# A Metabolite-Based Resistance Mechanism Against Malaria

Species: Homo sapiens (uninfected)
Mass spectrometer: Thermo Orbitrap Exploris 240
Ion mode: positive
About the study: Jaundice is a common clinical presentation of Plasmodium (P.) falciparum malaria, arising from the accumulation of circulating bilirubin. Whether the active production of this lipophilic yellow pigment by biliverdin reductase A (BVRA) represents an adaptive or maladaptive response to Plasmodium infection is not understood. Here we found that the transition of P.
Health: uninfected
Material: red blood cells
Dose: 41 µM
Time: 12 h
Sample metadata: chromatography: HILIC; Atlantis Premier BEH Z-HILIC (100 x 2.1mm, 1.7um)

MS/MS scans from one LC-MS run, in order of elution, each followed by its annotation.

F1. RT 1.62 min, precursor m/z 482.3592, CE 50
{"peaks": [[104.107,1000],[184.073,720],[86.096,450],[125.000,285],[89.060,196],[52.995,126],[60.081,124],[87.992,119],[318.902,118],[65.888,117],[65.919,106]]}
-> Level 3: C24H52NO6P | [M+H]+ | LPC O-16:0 or isomer. Compound class: ether lysophosphatidylcholine.
Assigned peaks: 184.073 C5H15NO4P+; 125.000 C2H6O4P+; 104.107 C5H14NO+; 86.096 C5H12N+; 60.081 C3H10N+

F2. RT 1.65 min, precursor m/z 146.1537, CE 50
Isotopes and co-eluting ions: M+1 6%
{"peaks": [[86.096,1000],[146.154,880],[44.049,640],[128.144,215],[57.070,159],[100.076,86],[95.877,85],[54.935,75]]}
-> Ion C8H20NO+, likely [M+H]+ of C8H19NO; structure open. Class: Organonitrogen compounds.
Assigned peaks: 146.154 C8H20NO+ precursor; 128.144 C8H18N+; 86.096 C5H12N+; 57.070 C4H9+; 44.049 C2H6N+
Possible structures for C8H19NO [M+H]+ (probability): N,N-dibutylhydroxylamine, CCCCN(O)CCCC (0.07); 4-(butylamino)butan-2-ol, CCCCNCCC(C)O (0.06); not listed (0.87)

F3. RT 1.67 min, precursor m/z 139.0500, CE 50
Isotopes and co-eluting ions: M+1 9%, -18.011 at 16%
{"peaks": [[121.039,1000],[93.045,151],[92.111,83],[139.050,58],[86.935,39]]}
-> Ion C6H7N2O2+, likely [M+H]+ of C6H6N2O2; structure open.
Assigned peaks: 139.050 C6H7N2O2+ precursor; 121.039 C6H5N2O+; 93.045 C5H5N2+
Possible structures for C6H6N2O2 [M+H]+ (probability): Urocanic acid, O=C(O)C=Cc1cnc[nH]1 (0.43); 2-aminonicotinic acid, Nc1ncccc1C(=O)O (0.05); Nicoxamat, O=C(NO)c1cccnc1 (0.04); not listed (0.48)

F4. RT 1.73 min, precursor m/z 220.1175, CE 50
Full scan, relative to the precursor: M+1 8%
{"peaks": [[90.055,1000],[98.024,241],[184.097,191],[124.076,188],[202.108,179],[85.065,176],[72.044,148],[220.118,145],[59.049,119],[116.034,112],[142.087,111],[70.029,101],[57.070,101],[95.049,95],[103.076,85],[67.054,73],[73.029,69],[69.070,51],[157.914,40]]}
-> Putatively pantothenic acid (C9H17NO5, [M+H]+): CC(C)(CO)C(O)C(=O)NCCC(=O)O.
Assigned peaks: 220.118 C9H18NO5+ precursor; 202.108 C9H16NO4+; 184.097 C9H14NO3+; 142.087 C7H12NO2+; 124.076 C7H10NO+; 116.034 C4H6NO3+ (*C(=O)NCCC(=O)O); 103.076 C5H11O2+ (*C(O)C(C)(C)CO); 98.024 C4H4NO2+; 95.049 C6H7O+; 90.055 C3H8NO2+; 85.065 C5H9O+; 73.029 C3H5O2+; 72.044 C3H6NO+; 70.029 C3H4NO+; 69.070 C5H9+; 67.054 C5H7+; 59.049 C3H7O+; 57.070 C4H9+

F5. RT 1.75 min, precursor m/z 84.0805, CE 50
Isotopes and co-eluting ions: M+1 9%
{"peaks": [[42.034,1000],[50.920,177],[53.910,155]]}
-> The ion is C5H10N+. May be an in-source fragment.
Assigned peaks: 42.034 C2H4N+

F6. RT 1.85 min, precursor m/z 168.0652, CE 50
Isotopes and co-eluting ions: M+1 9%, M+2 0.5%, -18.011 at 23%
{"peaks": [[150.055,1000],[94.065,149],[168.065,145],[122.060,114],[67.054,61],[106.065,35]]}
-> Ion C8H10NO3+, likely [M+H]+ of C8H9NO3; structure open. Class: Pyridines and derivatives.
Assigned peaks: 168.065 C8H10NO3+ precursor; 150.055 C8H8NO2+; 122.060 C7H8NO+; 94.065 C6H8N+; 67.054 C5H7+
Possible structures for C8H9NO3 [M+H]+ (probability): Pyridoxal, Cc1ncc(CO)c(C=O)c1O (0.15); not listed (0.85)

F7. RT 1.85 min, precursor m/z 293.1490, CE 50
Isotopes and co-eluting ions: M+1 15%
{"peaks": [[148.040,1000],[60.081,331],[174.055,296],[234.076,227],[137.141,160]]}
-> The ion is C15H21N2O4+.
Assigned peaks: 234.076 C12H12NO4+; 174.055 C10H8NO2+; 148.040 C8H6NO2+; 60.081 C3H10N+

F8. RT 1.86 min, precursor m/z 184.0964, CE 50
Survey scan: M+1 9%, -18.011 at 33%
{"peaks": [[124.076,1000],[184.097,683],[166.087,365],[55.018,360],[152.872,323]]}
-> The ion is C9H14NO3+.
Assigned peaks: 184.097 C9H14NO3+ precursor; 166.087 C9H12NO2+; 124.076 C7H10NO+; 55.018 C3H3O+

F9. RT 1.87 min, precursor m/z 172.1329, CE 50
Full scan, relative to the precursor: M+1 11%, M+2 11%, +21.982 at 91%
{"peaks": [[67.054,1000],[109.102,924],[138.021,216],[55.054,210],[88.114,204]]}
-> The ion is C9H18NO2+.
Assigned peaks: 109.102 C8H13+; 67.054 C5H7+; 55.054 C4H7+

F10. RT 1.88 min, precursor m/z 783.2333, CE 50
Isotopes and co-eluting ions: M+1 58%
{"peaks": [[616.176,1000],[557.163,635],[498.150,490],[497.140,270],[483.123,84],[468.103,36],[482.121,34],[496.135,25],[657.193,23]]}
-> Not annotated.

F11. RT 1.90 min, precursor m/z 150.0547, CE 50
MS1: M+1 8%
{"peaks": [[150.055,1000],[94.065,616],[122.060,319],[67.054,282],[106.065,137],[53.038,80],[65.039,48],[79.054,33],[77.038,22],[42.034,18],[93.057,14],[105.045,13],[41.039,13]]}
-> The ion is C8H8NO2+. Class: Pyridines and derivatives.
Assigned peaks: 150.055 C8H8NO2+ precursor; 122.060 C7H8NO+; 106.065 C7H8N+; 94.065 C6H8N+; 79.054 C6H7+; 67.054 C5H7+; 65.039 C5H5+; 53.038 C4H5+

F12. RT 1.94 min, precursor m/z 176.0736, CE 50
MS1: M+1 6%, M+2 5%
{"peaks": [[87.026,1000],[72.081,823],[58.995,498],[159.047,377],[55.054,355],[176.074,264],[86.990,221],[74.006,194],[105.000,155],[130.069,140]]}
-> The ion is C7H14NO2S+. Class: Carboxylic acids and derivatives.
Assigned peaks: 176.074 C7H14NO2S+ precursor; 159.047 C7H11O2S+; 130.069 C6H12NS+; 105.000 C3H5O2S+; 87.026 C4H7S+; 86.990 C3H3OS+; 74.006 C2H4NS+; 72.081 C4H10N+; 58.995 C2H3S+; 55.054 C4H7+

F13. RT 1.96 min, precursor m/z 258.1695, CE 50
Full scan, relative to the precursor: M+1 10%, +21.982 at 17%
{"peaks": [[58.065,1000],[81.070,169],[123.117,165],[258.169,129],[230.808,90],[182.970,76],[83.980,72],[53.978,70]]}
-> Ion C13H24NO4+, likely [M+H]+ of C13H23NO4; structure open.
Assigned peaks: 258.169 C13H24NO4+ precursor; 123.117 C9H15+; 81.070 C6H9+; 58.065 C3H8N+
Possible structures for C13H23NO4 [M+H]+ (probability): 4-oxo-4-(2,2,6,6-tetramethylpiperidin-4-yl)oxybutanoic acid, CC1(C)CC(OC(=O)CCC(=O)O)CC(C)(C)N1 (0.39); COC(=O)CC(=O)OC1CC(C)(C)NC(C)(C)C1 (0.07); not listed (0.54)

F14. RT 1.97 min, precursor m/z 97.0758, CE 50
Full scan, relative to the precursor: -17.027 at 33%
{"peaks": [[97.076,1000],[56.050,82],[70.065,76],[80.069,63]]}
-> The ion is C5H9N2+.
Assigned peaks: 97.076 C5H9N2+ precursor; 70.065 C4H8N+; 56.050 C3H6N+

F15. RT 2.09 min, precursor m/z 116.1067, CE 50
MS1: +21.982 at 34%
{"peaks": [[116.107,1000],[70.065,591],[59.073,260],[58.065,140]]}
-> The ion is C6H14NO+.
Assigned peaks: 116.107 C6H14NO+ precursor; 70.065 C4H8N+; 58.065 C3H8N+
Possible structures for C6H14NO [M]+ (probability): Acetonyltrimethylammonium, CC(=O)C[N+](C)(C)C (0.34); not listed (0.66)

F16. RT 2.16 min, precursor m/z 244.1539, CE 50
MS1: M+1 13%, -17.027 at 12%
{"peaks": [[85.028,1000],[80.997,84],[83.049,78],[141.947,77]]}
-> The ion is C12H22NO4+.
Assigned peaks: 85.028 C4H5O2+; 83.049 C5H7O+; 80.997 C4HO2+

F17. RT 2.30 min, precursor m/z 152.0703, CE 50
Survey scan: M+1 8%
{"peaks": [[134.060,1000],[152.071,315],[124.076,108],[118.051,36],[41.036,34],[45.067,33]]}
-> The ion is C8H10NO2+.
Assigned peaks: 152.071 C8H10NO2+ precursor; 134.060 C8H8NO+; 124.076 C7H10NO+

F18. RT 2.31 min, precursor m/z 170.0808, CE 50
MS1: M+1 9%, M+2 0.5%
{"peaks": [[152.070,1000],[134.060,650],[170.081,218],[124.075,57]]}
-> Level 2: pyridoxine | C8H11NO3 | [M+H]+ | Cc1ncc(CO)c(CO)c1O Stereochemistry is not determined.
Assigned peaks: 170.081 C8H12NO3+ precursor; 152.070 C8H10NO2+; 134.060 C8H8NO+; 124.075 C7H10NO+

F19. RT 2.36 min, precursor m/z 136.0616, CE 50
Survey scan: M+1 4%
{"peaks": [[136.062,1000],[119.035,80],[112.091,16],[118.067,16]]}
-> The ion is C5H6N5+.
Assigned peaks: 136.062 C5H6N5+ precursor; 119.035 C5H3N4+

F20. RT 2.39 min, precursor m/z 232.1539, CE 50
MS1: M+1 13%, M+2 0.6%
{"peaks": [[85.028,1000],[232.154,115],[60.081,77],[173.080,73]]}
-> [M+H]+ of CAR 4:0, C11H21NO4 (rule-based lipid annotation). The spectrum gives chain length, not branching or attachment site.
Assigned peaks: 232.154 C11H22NO4+ precursor; 173.080 C8H13O4+; 85.028 C4H5O2+; 60.081 C3H10N+

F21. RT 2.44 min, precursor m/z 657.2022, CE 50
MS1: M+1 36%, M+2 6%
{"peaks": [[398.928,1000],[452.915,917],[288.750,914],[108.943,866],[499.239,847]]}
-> Unknown.

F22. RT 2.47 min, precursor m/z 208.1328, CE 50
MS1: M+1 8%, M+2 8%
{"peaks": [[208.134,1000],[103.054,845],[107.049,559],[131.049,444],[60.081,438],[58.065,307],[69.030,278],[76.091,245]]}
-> The ion is C12H18NO2+.
Assigned peaks: 208.134 C12H18NO2+ precursor; 131.049 C9H7O+; 107.049 C7H7O+; 103.054 C8H7+; 60.081 C3H10N+; 58.065 C3H8N+

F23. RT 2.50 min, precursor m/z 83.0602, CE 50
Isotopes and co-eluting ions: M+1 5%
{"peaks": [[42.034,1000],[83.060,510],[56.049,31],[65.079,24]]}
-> The ion is C4H7N2+.
Assigned peaks: 83.060 C4H7N2+ precursor; 42.034 C2H4N+

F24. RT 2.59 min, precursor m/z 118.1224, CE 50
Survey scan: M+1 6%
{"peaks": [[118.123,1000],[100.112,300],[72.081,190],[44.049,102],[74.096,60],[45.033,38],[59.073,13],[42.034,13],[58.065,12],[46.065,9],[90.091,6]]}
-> N,N-Diethylethanolamine, C6H15NO, [M+H]+, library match (level 2). SMILES CCN(CC)CCO Stereochemistry is not determined.
Assigned peaks: 118.123 C6H16NO+ precursor; 100.112 C6H14N+; 74.096 C4H12N+; 72.081 C4H10N+; 45.033 C2H5O+; 44.049 C2H6N+

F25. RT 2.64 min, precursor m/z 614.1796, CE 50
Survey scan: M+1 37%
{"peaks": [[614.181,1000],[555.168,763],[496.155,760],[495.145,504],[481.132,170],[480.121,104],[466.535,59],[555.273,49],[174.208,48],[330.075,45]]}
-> Not annotated.
